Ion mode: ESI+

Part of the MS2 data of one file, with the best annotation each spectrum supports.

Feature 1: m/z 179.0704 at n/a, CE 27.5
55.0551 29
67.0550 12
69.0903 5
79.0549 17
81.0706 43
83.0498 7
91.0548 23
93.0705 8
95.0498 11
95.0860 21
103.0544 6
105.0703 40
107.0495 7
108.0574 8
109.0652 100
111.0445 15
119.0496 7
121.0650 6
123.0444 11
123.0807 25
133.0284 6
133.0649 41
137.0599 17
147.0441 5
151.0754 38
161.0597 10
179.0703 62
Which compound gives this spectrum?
The ion is C10H11O3+. (p = 1.00).
Annotated peaks: 55.0551 C4H7+; 67.0550 C5H7+; 79.0549 C6H7+; 81.0706 C6H9+ (C4H2O3 lost); 83.0498 C5H7O+ (C5H4O2 lost); 91.0548 C7H7+ (C3H4O3 lost); 93.0705 C7H9+ (C3H2O3 lost); 95.0498 C6H7O+ (C4H4O2 lost); 95.0860 C7H11+ (C3O3 lost); 103.0544 C8H7+ (C2H4O3 lost); 105.0703 C8H9+ (C2H2O3 lost); 107.0495 C7H7O+ (C3H4O2 lost); 109.0652 C7H9O+ (C3H2O2 lost); 111.0445 C6H7O2+ (C4H4O lost); 119.0496 C8H7O+ (C2H4O2 lost); 121.0650 C8H9O+ (C2H2O2 lost); 123.0444 C7H7O2+ (C3H4O lost); 123.0807 C8H11O+ (C2O2 lost); 133.0284 C8H5O2+ (C2H6O lost); 133.0649 C9H9O+ (CH2O2 lost); 137.0599 C8H9O2+ (C2H2O lost); 147.0441 C9H7O2+ (CH4O lost); 151.0754 C9H11O2+ (CO lost); 161.0597 C10H9O2+ (H2O lost); 179.0703 C10H11O3+ (precursor)

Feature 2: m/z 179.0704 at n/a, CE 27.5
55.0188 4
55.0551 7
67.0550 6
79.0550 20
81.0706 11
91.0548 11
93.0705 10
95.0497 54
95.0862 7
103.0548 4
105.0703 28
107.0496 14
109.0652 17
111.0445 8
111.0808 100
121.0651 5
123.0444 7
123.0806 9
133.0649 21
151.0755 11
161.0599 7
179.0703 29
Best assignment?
Ion C10H11O3+, likely [M+H]+ of C10H10O3; structure open. (p = 0.82).
Annotated peaks: 55.0188 C3H3O+; 55.0551 C4H7+; 67.0550 C5H7+; 79.0550 C6H7+; 81.0706 C6H9+ (C4H2O3 lost); 91.0548 C7H7+ (C3H4O3 lost); 93.0705 C7H9+ (C3H2O3 lost); 95.0497 C6H7O+ (C4H4O2 lost); 95.0862 C7H11+ (C3O3 lost); 103.0548 C8H7+ (C2H4O3 lost); 105.0703 C8H9+ (C2H2O3 lost); 107.0496 C7H7O+ (C3H4O2 lost); 109.0652 C7H9O+ (C3H2O2 lost); 111.0445 C6H7O2+ (C4H4O lost); 121.0651 C8H9O+ (C2H2O2 lost); 123.0444 C7H7O2+ (C3H4O lost); 123.0806 C8H11O+ (C2O2 lost); 133.0649 C9H9O+ (CH2O2 lost); 151.0755 C9H11O2+ (CO lost); 161.0599 C10H9O2+ (H2O lost); 179.0703 C10H11O3+ (precursor)

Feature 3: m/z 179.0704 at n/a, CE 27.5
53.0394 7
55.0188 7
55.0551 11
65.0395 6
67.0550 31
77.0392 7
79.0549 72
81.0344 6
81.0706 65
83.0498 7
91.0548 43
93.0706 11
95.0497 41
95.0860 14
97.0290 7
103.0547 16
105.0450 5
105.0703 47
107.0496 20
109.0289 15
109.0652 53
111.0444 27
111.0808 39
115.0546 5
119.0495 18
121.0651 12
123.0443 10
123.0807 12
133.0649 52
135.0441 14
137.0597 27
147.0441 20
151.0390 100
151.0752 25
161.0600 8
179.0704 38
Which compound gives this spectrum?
The ion is C10H11O3+. (p = 1.00).
Annotated peaks: 53.0394 C4H5+; 55.0188 C3H3O+; 55.0551 C4H7+; 65.0395 C5H5+; 67.0550 C5H7+; 77.0392 C6H5+; 79.0549 C6H7+; 81.0344 C5H5O+ (C5H6O2 lost); 81.0706 C6H9+ (C4H2O3 lost); 83.0498 C5H7O+ (C5H4O2 lost); 91.0548 C7H7+ (C3H4O3 lost); 93.0706 C7H9+ (C3H2O3 lost); 95.0497 C6H7O+ (C4H4O2 lost); 95.0860 C7H11+ (C3O3 lost); 97.0290 C5H5O2+ (C5H6O lost); 103.0547 C8H7+ (C2H4O3 lost); 105.0703 C8H9+ (C2H2O3 lost); 107.0496 C7H7O+ (C3H4O2 lost); 109.0289 C6H5O2+ (C4H6O lost); 109.0652 C7H9O+ (C3H2O2 lost); 111.0444 C6H7O2+ (C4H4O lost); 115.0546 C9H7+ (CH2O2 + H2O lost); 119.0495 C8H7O+ (C2H4O2 lost); 121.0651 C8H9O+ (C2H2O2 lost); 123.0443 C7H7O2+ (C3H4O lost); 123.0807 C8H11O+ (C2O2 lost); 133.0649 C9H9O+ (CH2O2 lost); 135.0441 C8H7O2+ (C2H4O lost); 137.0597 C8H9O2+ (C2H2O lost); 147.0441 C9H7O2+ (CH4O lost); 151.0390 C8H7O3+ (C2H4 lost); 151.0752 C9H11O2+ (CO lost); 161.0600 C10H9O2+ (H2O lost); 179.0704 C10H11O3+ (precursor)
